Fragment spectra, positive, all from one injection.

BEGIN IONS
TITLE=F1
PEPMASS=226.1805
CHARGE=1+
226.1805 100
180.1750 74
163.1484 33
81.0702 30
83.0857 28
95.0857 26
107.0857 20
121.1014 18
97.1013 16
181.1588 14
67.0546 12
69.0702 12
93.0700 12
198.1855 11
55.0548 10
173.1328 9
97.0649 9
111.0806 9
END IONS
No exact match. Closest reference: FA 13:1;O2 ([M+H-H2O]+ 227.1642), shifted by -0.9840 (+HN -O). (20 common, 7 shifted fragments) Ion formula C13H24NO2+. Likely change: O replaced by NH (such as acid to amide). Treat the relationship as a lead only. Retention 182 s.
Peaks:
  226.1805 C13H24NO2+ (precursor)
  181.1588 C12H21O+ (loss of CH3NO)
  180.1750 C12H22N+ (loss of CH2O2)
  163.1484 C12H19+ (loss of CH5NO2)
  121.1014 C9H13+
  111.0806 C7H11O+
  107.0857 C8H11+
  97.1013 C7H13+
  97.0649 C6H9O+
  95.0857 C7H11+
  93.0700 C7H9+
  83.0857 C6H11+
  81.0702 C6H9+
  69.0702 C5H9+
  67.0546 C5H7+
  55.0548 C4H7+

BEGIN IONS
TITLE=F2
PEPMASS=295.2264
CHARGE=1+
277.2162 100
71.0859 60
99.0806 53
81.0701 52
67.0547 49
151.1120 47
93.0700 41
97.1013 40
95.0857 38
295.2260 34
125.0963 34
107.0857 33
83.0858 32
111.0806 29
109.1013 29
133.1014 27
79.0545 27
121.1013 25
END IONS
Ion formula C18H31O3+; adduct and structure open. Retention 184 s.
Peaks:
  295.2260 C18H31O3+ (precursor)
  277.2162 C18H29O2+ (loss of H2O)
  151.1120 C10H15O+
  133.1014 C10H13+
  125.0963 C8H13O+
  121.1013 C9H13+
  111.0806 C7H11O+
  109.1013 C8H13+
  107.0857 C8H11+
  99.0806 C6H11O+
  97.1013 C7H13+
  95.0857 C7H11+
  93.0700 C7H9+
  83.0858 C6H11+
  81.0701 C6H9+
  79.0545 C6H7+
  71.0859 C5H11+
  67.0547 C5H7+

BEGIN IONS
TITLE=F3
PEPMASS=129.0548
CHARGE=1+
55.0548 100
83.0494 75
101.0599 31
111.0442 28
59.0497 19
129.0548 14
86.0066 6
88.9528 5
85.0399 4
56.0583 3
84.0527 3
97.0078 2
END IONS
Ion C6H9O3+, likely [M+H]+ of C6H8O3; structure open. Retention 184 s.
Peaks:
  129.0548 C6H9O3+ (precursor)
  111.0442 C6H7O2+ (loss of H2O)
  101.0599 C5H9O2+ (loss of CO)
  83.0494 C5H7O+ (loss of CH2O2)
  59.0497 C3H7O+ (loss of C3H2O2)
  55.0548 C4H7+ (loss of C2H2O3)
Ranked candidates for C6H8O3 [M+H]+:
  0.14 Oxepane-2,7-dione, O=C1CCCCC(=O)O1
  0.86 not listed

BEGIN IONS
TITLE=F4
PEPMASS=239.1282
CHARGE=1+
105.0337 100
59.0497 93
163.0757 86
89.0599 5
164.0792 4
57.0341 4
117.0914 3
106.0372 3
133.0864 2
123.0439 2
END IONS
Ion C13H19O4+, likely [M+H]+ of C13H18O4; structure open. Retention 185 s.
Peaks:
  163.0757 C10H11O2+ (loss of C3H8O2)
  105.0337 C7H5O+
  89.0599 C4H9O2+
  59.0497 C3H7O+
  57.0341 C3H5O+
Ranked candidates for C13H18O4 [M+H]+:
  0.14 2-[2-(2-methoxyethoxy)ethoxy]-1-phenylethanone, COCCOCCOCC(=O)c1ccccc1
  0.09 1-(2-hydroxypropoxy)propan-2-yl benzoate, CC(O)COCC(C)OC(=O)c1ccccc1
  0.77 not listed

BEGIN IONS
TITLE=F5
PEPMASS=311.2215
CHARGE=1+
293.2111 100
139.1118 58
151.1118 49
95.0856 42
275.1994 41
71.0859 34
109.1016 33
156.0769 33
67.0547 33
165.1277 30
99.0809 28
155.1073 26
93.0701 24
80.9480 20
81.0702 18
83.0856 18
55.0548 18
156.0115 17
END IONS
Ion formula C18H31O4+; adduct and structure open. Retention 186 s.
Peaks:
  293.2111 C18H29O3+ (loss of H2O)
  165.1277 C11H17O+
  155.1073 C9H15O2+
  151.1118 C10H15O+
  139.1118 C9H15O+
  109.1016 C8H13+
  99.0809 C6H11O+
  95.0856 C7H11+
  93.0701 C7H9+
  83.0856 C6H11+
  81.0702 C6H9+
  71.0859 C5H11+
  67.0547 C5H7+
  55.0548 C4H7+

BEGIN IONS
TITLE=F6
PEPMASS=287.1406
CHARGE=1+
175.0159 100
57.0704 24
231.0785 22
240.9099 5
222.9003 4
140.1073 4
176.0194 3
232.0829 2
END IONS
Ion C14H24O4P+, likely [M+H]+ of C14H23O4P; structure open. Retention 189 s.
Peaks:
  231.0785 C10H16O4P+ (loss of C4H8)
  175.0159 C6H8O4P+
  57.0704 C4H9+
Ranked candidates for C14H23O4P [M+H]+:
  0.33 (2,4-ditert-butylphenyl) dihydrogen phosphate, CC(C)(C)c1ccc(OP(=O)(O)O)c(C(C)(C)C)c1
  0.05 (3,5-ditert-butylphenyl) dihydrogen phosphate, CC(C)(C)c1cc(OP(=O)(O)O)cc(C(C)(C)C)c1
  0.62 not listed

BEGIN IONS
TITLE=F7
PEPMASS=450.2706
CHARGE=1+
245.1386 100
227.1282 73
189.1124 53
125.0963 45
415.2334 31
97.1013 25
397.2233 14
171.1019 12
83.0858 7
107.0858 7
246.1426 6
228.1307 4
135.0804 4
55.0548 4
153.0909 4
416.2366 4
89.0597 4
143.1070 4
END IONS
Ion formula probably C21H40NO9+. Retention 190 s.
Peaks:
  415.2334 C21H35O8+ (loss of H2O + NH3)
  397.2233 C21H33O7+ (loss of 2 H2O + NH3)
  245.1386 C12H21O5+
  227.1282 C12H19O4+
  189.1124 C9H17O4+
  171.1019 C9H15O3+
  135.0804 C9H11O+
  125.0963 C8H13O+
  107.0858 C8H11+
  97.1013 C7H13+
  83.0858 C6H11+
  55.0548 C4H7+

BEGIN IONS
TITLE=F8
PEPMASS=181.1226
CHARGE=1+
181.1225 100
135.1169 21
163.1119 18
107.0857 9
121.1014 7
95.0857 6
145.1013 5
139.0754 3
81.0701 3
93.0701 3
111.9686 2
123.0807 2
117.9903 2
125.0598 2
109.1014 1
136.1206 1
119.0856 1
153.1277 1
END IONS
Neutral formula C11H16O2 ([M+H]+); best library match Dihydroactinidiolide, SMILES CC1(C)CCCC2(C)OC(=O)C=C12. Class: Organoheterocyclic compounds > Benzofurans. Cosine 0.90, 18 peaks. Retention 190 s.
Peaks:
  181.1225 C11H17O2+ (precursor)
  163.1119 C11H15O+ (loss of H2O)
  153.1277 C10H17O+ (loss of CO)
  145.1013 C11H13+ (loss of 2 H2O)
  139.0754 C8H11O2+ (loss of C3H6)
  135.1169 C10H15+ (loss of CH2O2)
  125.0598 C7H9O2+ (loss of C4H8)
  123.0807 C8H11O+ (loss of C3H6O)
  121.1014 C9H13+ (loss of C2H4O2)
  119.0856 C9H11+ (loss of C2H6O2)
  109.1014 C8H13+ (loss of C3H4O2)
  107.0857 C8H11+ (loss of C3H6O2)
  95.0857 C7H11+ (loss of C4H6O2)
  93.0701 C7H9+ (loss of C4H8O2)
  81.0701 C6H9+

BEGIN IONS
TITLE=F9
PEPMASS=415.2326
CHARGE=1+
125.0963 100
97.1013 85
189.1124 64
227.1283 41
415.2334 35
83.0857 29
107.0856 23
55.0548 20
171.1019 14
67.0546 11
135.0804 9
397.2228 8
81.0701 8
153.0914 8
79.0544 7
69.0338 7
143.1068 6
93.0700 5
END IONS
Ion formula C21H35O8+; adduct and structure open. Retention 192 s.
Peaks:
  415.2334 C21H35O8+ (precursor)
  397.2228 C21H33O7+ (loss of H2O)
  227.1283 C12H19O4+
  189.1124 C9H17O4+
  171.1019 C9H15O3+
  153.0914 C9H13O2+
  143.1068 C8H15O2+
  135.0804 C9H11O+
  125.0963 C8H13O+
  107.0856 C8H11+
  97.1013 C7H13+
  93.0700 C7H9+
  83.0857 C6H11+
  81.0701 C6H9+
  79.0544 C6H7+
  69.0338 C4H5O+
  67.0546 C5H7+
  55.0548 C4H7+

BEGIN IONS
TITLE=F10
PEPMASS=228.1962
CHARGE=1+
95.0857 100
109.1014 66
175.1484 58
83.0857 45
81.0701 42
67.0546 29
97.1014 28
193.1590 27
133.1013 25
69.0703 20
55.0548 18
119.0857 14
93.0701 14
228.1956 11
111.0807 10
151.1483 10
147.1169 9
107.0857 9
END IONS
Ion formula C13H26NO2+; adduct and structure open. Class: Fatty Acyls. Retention 192 s.
Peaks:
  228.1956 C13H26NO2+ (precursor)
  193.1590 C13H21O+ (loss of H2O + NH3)
  175.1484 C13H19+ (loss of 2 H2O + NH3)
  151.1483 C11H19+ (loss of C2H7NO2)
  147.1169 C11H15+ (loss of C2H11NO2)
  133.1013 C10H13+ (loss of C3H13NO2)
  119.0857 C9H11+
  111.0807 C7H11O+
  109.1014 C8H13+
  107.0857 C8H11+
  97.1014 C7H13+
  95.0857 C7H11+
  93.0701 C7H9+
  83.0857 C6H11+
  81.0701 C6H9+
  69.0703 C5H9+
  67.0546 C5H7+
  55.0548 C4H7+

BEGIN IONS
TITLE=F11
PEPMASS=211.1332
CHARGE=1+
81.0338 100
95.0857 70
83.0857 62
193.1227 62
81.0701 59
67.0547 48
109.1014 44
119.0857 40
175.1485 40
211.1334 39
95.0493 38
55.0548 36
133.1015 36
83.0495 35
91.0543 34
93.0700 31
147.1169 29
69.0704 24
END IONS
Ion formula C12H19O3+; adduct and structure open. Retention 195 s.
Peaks:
  211.1334 C12H19O3+ (precursor)
  193.1227 C12H17O2+ (loss of H2O)
  147.1169 C11H15+ (loss of CH2O2 + H2O)
  133.1015 C10H13+ (loss of C2H6O3)
  119.0857 C9H11+ (loss of C3H8O3)
  109.1014 C8H13+
  95.0857 C7H11+
  95.0493 C6H7O+
  93.0700 C7H9+
  91.0543 C7H7+
  83.0857 C6H11+
  83.0495 C5H7O+
  81.0701 C6H9+
  81.0338 C5H5O+
  69.0704 C5H9+
  67.0547 C5H7+
  55.0548 C4H7+
Ranked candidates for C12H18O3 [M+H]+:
  0.47 2-furan-octanoic acid, O=C(O)CCCCCCCc1ccco1
  0.53 not listed

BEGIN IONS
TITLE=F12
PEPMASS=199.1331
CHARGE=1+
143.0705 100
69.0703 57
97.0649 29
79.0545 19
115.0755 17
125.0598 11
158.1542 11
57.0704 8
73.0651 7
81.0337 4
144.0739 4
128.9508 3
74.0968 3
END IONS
Ion formula C11H19O3+; adduct and structure open. Retention 198 s.
Peaks:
  143.0705 C7H11O3+ (loss of C4H8)
  125.0598 C7H9O2+ (loss of C4H10O)
  115.0755 C6H11O2+ (loss of C5H8O)
  97.0649 C6H9O+
  81.0337 C5H5O+
  79.0545 C6H7+
  73.0651 C4H9O+
  69.0703 C5H9+
  57.0704 C4H9+

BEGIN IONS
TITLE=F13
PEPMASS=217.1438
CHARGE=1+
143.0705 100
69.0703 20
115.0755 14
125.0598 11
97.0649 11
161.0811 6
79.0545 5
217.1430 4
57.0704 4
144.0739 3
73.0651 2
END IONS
Ion C11H21O4+, likely [M+H]+ of C11H20O4; structure open. Retention 198 s.
Peaks:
  217.1430 C11H21O4+ (precursor)
  161.0811 C7H13O4+ (loss of C4H8)
  143.0705 C7H11O3+ (loss of C4H10O)
  115.0755 C6H11O2+
  97.0649 C6H9O+
  79.0545 C6H7+
  69.0703 C5H9+
  57.0704 C4H9+

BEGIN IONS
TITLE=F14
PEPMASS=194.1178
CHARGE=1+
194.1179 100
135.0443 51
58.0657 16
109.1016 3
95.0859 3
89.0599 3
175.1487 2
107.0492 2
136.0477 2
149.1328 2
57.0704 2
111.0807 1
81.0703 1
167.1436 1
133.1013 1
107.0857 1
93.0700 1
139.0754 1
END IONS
Ion formula C11H16NO2+; adduct and structure open. Retention 201 s.
Peaks:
  194.1179 C11H16NO2+ (precursor)
  135.0443 C8H7O2+ (loss of C3H9N)
  109.1016 C8H13+ (loss of C3H3NO2)
  107.0492 C7H7O+ (loss of C4H9NO)
  95.0859 C7H11+ (loss of C4H5NO2)
  58.0657 C3H8N+
Ranked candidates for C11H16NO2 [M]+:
  0.30 (4-carboxyphenyl)methyl-trimethylazanium, C[N+](C)(C)Cc1ccc(C(=O)O)cc1
  0.70 not listed

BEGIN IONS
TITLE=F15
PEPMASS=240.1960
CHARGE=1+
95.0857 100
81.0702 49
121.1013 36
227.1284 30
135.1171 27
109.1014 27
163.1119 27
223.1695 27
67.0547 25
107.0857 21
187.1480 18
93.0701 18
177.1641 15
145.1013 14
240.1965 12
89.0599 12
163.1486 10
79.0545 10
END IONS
Ion formula C14H26NO2+; adduct and structure open. Retention 204 s.
Peaks:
  240.1965 C14H26NO2+ (precursor)
  223.1695 C14H23O2+ (loss of NH3)
  187.1480 C14H19+ (loss of 2 H2O + NH3)
  177.1641 C13H21+ (loss of CH5NO2)
  163.1486 C12H19+ (loss of C2H7NO2)
  163.1119 C11H15O+ (loss of C3H11NO)
  145.1013 C11H13+ (loss of C3H13NO2)
  135.1171 C10H15+
  121.1013 C9H13+
  109.1014 C8H13+
  107.0857 C8H11+
  95.0857 C7H11+
  93.0701 C7H9+
  81.0702 C6H9+
  79.0545 C6H7+
  67.0547 C5H7+

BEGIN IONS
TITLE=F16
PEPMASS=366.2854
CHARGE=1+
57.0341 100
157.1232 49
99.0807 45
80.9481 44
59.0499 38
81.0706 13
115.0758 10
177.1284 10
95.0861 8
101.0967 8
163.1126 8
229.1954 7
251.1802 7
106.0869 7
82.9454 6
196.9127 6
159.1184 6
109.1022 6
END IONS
Ion C18H40NO6+, likely [M+NH4]+ of C18H36O6; structure open. Retention 206 s.
Peaks:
  177.1284 C12H17O+
  163.1126 C11H15O+
  157.1232 C9H17O2+
  115.0758 C6H11O2+
  109.1022 C8H13+
  101.0967 C6H13O+
  99.0807 C6H11O+
  95.0861 C7H11+
  81.0706 C6H9+
  59.0499 C3H7O+
  57.0341 C3H5O+
Ranked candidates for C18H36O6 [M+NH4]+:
  0.38 C=CCOCC(C)OCC(C)OCC(C)OCC(C)OCC(C)O
  0.17 C=CCOC(C)COC(C)COC(C)COC(C)COC(C)CO
  0.16 CC1COC(C)COC(C)COC(C)COC(C)COC(C)CO1
  0.29 not listed

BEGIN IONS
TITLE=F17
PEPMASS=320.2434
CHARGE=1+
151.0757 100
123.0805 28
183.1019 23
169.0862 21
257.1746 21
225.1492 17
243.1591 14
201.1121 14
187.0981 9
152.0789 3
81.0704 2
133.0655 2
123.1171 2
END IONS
Ion C16H34NO5+, likely [M+NH4]+ of C16H30O5; structure open. Retention 208 s.
Peaks:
  257.1746 C14H25O4+ (loss of C2H9NO)
  243.1591 C13H23O4+ (loss of C3H11NO)
  225.1492 C13H21O3+ (loss of C3H13NO2)
  169.0862 C9H13O3+
  151.0757 C9H11O2+
  123.0805 C8H11O+

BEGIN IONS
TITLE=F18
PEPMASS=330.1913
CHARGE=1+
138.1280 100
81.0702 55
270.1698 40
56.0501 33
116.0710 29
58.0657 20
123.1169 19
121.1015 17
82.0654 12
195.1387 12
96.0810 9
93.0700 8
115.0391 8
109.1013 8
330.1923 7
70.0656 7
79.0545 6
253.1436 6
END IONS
Ion formula C16H28NO6+; adduct and structure open. Retention 208 s.
Peaks:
  330.1923 C16H28NO6+ (precursor)
  270.1698 C14H24NO4+ (loss of C2H4O2)
  253.1436 C14H21O4+ (loss of C2H7NO2)
  195.1387 C12H19O2+
  138.1280 C9H16N+
  123.1169 C9H15+
  121.1015 C9H13+
  116.0710 C5H10NO2+
  115.0391 C5H7O3+
  109.1013 C8H13+
  96.0810 C6H10N+
  93.0700 C7H9+
  82.0654 C5H8N+
  81.0702 C6H9+
  79.0545 C6H7+
  70.0656 C4H8N+
  58.0657 C3H8N+
  56.0501 C3H6N+

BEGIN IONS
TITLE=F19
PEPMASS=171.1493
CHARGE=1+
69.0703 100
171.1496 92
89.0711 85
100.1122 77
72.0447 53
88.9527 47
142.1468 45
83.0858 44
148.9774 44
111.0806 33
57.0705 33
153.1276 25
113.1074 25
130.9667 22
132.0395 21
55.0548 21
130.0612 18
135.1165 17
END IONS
Ion C9H19N2O+, likely [M+H]+ of C9H18N2O; structure open. Retention 212 s.
Peaks:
  171.1496 C9H19N2O+ (precursor)
  113.1074 C6H13N2+ (loss of C3H6O)
  111.0806 C7H11O+ (loss of C2H8N2)
  100.1122 C6H14N+ (loss of C3H5NO)
  89.0711 C3H9N2O+ (loss of C6H10)
  83.0858 C6H11+ (loss of C3H8N2O)
  72.0447 C3H6NO+ (loss of C6H13N)
  69.0703 C5H9+
  57.0705 C4H9+
  55.0548 C4H7+

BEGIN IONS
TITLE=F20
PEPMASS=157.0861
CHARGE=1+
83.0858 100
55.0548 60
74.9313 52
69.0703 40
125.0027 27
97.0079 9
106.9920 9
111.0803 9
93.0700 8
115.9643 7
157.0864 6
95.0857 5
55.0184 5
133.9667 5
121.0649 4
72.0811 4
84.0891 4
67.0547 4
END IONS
Ion formula C8H13O3+; adduct and structure open. Possibly formed in the source. Retention 214 s.
Peaks:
  157.0864 C8H13O3+ (precursor)
  121.0649 C8H9O+ (loss of 2 H2O)
  111.0803 C7H11O+ (loss of CH2O2)
  95.0857 C7H11+ (loss of CH2O3)
  93.0700 C7H9+ (loss of CH2O2 + H2O)
  83.0858 C6H11+ (loss of C2H2O3)
  69.0703 C5H9+ (loss of C3H4O3)
  55.0548 C4H7+
  55.0184 C3H3O+

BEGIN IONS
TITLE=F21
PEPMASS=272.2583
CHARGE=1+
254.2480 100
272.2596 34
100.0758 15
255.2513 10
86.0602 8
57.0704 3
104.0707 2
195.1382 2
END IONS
Ion C16H34NO2+, likely [M+H]+ of C16H33NO2; structure open. Retention 215 s.
Peaks:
  272.2596 C16H34NO2+ (precursor)
  254.2480 C16H32NO+ (loss of H2O)
  100.0758 C5H10NO+
  86.0602 C4H8NO+
Ranked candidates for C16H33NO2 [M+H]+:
  0.11 CCCCCCCCCCCCN1CCOC(O)C1 (in silico)
  0.89 not listed

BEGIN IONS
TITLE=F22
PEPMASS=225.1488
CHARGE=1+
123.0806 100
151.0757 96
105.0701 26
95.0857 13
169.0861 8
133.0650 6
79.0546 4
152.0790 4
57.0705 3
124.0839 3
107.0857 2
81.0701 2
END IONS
Ion formula C13H21O3+; adduct and structure open. Retention 215 s.
Peaks:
  169.0861 C9H13O3+ (loss of C4H8)
  151.0757 C9H11O2+ (loss of C4H10O)
  123.0806 C8H11O+
  105.0701 C8H9+
  95.0857 C7H11+
  79.0546 C6H7+

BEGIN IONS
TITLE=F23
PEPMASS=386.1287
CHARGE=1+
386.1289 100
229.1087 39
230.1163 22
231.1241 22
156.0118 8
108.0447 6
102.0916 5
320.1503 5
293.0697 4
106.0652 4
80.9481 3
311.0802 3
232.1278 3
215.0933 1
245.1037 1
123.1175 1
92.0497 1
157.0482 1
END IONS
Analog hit: Sulfapyrazole | Cc1cc(NS(=O)(=O)c2ccc(N)cc2)n(-c2ccccc2)n1 | [M+H]+ | delta +57.0215 | +C2H3NO. (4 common, 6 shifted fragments) So [M+H]+ of C18H19N5O3S. The formula is firmer than the structure. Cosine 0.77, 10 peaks. Retention 217 s.
Peaks:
  386.1289 C18H20N5O3S+ (precursor)
  293.0697 C12H13N4O3S+ (loss of C6H7N)
  231.1241 C12H15N4O+
  230.1163 C12H14N4O+•
  229.1087 C12H13N4O+
  215.0933 C11H11N4O+
  156.0118 C6H6NO2S+
  108.0447 C6H6NO+
  106.0652 C7H8N+
  92.0497 C6H6N+

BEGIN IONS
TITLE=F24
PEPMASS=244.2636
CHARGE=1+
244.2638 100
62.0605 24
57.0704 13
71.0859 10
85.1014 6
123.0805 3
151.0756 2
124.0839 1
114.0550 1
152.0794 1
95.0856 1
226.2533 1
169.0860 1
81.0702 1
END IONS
Ion C15H34NO+, likely [M+H]+ of C15H33NO; structure open. Retention 218 s.
Peaks:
  244.2638 C15H34NO+ (precursor)
  85.1014 C6H13+
  71.0859 C5H11+
  62.0605 C2H8NO+
  57.0704 C4H9+
Ranked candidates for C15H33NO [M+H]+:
  0.15 2-(tridecan-2-ylamino)ethanol, CCCCCCCCCCCC(C)NCCO
  0.85 not listed

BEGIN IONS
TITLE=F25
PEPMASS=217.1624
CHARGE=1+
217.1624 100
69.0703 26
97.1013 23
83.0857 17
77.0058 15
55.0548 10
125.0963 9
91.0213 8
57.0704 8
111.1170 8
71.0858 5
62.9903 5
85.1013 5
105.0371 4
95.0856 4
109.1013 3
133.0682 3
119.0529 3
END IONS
Ion C12H25OS+, likely [M+H]+ of C12H24OS; structure open. Retention 220 s.
Peaks:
  217.1624 C12H25OS+ (precursor)
  133.0682 C6H13OS+ (loss of C6H12)
  125.0963 C8H13O+ (loss of C4H12S)
  119.0529 C5H11OS+ (loss of C7H14)
  111.1170 C8H15+
  109.1013 C8H13+
  105.0371 C4H9OS+
  97.1013 C7H13+
  95.0856 C7H11+
  91.0213 C3H7OS+
  85.1013 C6H13+
  83.0857 C6H11+
  77.0058 C2H5OS+
  71.0858 C5H11+
  69.0703 C5H9+
  62.9903 CH3OS+
  57.0704 C4H9+
  55.0548 C4H7+
Ranked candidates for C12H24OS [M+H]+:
  0.10 CCCCCCCCCCCC=S=O (in silico)
  0.90 not listed

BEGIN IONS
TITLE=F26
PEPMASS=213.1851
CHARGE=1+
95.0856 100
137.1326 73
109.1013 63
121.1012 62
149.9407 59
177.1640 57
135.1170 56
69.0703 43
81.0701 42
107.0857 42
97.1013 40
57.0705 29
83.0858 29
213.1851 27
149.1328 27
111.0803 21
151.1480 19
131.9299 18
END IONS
Ion C13H25O2+, likely [M+H]+ of C13H24O2; structure open. Retention 220 s.
Peaks:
  213.1851 C13H25O2+ (precursor)
  177.1640 C13H21+ (loss of 2 H2O)
  151.1480 C11H19+ (loss of C2H6O2)
  149.1328 C11H17+ (loss of C2H8O2)
  137.1326 C10H17+ (loss of C3H8O2)
  135.1170 C10H15+ (loss of C3H10O2)
  111.0803 C7H11O+
  109.1013 C8H13+
  107.0857 C8H11+
  97.1013 C7H13+
  95.0856 C7H11+
  83.0858 C6H11+
  81.0701 C6H9+
  69.0703 C5H9+
  57.0705 C4H9+

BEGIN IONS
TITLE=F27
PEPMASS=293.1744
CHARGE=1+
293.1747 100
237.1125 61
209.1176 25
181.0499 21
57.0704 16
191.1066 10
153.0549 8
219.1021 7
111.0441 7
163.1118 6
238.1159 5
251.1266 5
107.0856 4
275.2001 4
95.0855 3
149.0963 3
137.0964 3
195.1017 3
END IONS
Ion formula C17H25O4+; adduct and structure open. Retention 220 s.
Peaks:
  293.1747 C17H25O4+ (precursor)
  237.1125 C13H17O4+ (loss of C4H8)
  219.1021 C13H15O3+ (loss of C4H10O)
  209.1176 C12H17O3+ (loss of C5H8O)
  195.1017 C11H15O3+ (loss of C6H10O)
  191.1066 C12H15O2+
  181.0499 C9H9O4+
  163.1118 C11H15O+
  153.0549 C8H9O3+
  149.0963 C10H13O+
  137.0964 C9H13O+
  111.0441 C6H7O2+
  107.0856 C8H11+
  95.0855 C7H11+
  57.0704 C4H9+

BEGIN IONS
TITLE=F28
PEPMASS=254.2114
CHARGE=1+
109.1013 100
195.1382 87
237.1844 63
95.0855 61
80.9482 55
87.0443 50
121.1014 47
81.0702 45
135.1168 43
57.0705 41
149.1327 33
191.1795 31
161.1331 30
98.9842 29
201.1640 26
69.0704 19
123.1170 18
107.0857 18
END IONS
Ion formula C15H28NO2+; adduct and structure open. Retention 221 s.
Peaks:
  237.1844 C15H25O2+ (loss of NH3)
  201.1640 C15H21+ (loss of 2 H2O + NH3)
  195.1382 C12H19O2+ (loss of C3H9N)
  191.1795 C14H23+ (loss of CH5NO2)
  161.1331 C12H17+ (loss of C3H11NO2)
  149.1327 C11H17+
  135.1168 C10H15+
  123.1170 C9H15+
  121.1014 C9H13+
  109.1013 C8H13+
  107.0857 C8H11+
  95.0855 C7H11+
  87.0443 C4H7O2+
  81.0702 C6H9+
  69.0704 C5H9+
  57.0705 C4H9+

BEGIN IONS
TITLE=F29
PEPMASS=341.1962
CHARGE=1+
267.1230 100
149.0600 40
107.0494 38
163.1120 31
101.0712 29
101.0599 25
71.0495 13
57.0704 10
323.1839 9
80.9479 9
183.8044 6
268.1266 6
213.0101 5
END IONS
Ion C18H29O6+, likely [M+H]+ of C18H28O6; structure open. Class: Benzene and substituted derivatives. Retention 222 s.
Peaks:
  267.1230 C14H19O5+ (loss of C4H10O)
  163.1120 C11H15O+
  149.0600 C9H9O2+
  107.0494 C7H7O+
  101.0599 C5H9O2+
  71.0495 C4H7O+
  57.0704 C4H9+
Ranked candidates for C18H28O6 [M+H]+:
  0.21 CC(C)(C)c1cc(CCC(=O)OCC(CO)(CO)CO)ccc1O (in silico)
  0.79 not listed

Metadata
Source given for the study: environmental samples
Instrument: Q Exactive
Preparation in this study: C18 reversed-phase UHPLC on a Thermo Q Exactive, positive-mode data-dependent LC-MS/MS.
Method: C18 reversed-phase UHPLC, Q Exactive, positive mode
Project: EMP 500 Metabolomics
